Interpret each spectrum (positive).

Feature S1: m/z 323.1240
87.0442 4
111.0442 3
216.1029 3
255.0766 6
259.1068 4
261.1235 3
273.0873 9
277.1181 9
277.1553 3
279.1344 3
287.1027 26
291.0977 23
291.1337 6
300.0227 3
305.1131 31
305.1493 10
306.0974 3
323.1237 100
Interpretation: Likely formula C15H18N2O6 ([M+H]+, ion C15H19N2O6+). Confidence 0.87. Retention time: 167 s.

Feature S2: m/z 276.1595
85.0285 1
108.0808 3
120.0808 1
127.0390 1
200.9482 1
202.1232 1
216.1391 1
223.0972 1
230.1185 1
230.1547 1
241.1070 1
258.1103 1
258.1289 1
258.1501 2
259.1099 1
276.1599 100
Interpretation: Ion formula C16H22NO3+; adduct and structure open. Confidence 1.00. Retention time: 165 s.
Possible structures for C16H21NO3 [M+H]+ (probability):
  Annotine, CC12CC34C5CCCN3CC=CC4(O)C1CC5OC2=O (0.11)
  O=C1CC2=C(CCCN3CCC4=CCC(O)CC423)CO1 (0.06)
  Annotinine, CC1CC23C4CCCN2CC2OC2C13C1CC4OC1=O (0.05)
  CCCC12C3CCCN1C=CC(=O)C2C1CC3OC1=O (0.05)
  other (0.73)

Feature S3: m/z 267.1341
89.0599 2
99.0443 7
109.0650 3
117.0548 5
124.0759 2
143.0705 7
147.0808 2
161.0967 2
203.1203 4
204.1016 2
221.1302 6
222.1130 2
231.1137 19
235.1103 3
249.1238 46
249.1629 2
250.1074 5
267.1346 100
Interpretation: Likely formula C13H18N2O4 ([M+H]+, ion C13H19N2O4+). Confidence 0.77. Retention time: 165 s.

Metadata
Source given for the study: environmental samples
MS platform: Q Exactive
This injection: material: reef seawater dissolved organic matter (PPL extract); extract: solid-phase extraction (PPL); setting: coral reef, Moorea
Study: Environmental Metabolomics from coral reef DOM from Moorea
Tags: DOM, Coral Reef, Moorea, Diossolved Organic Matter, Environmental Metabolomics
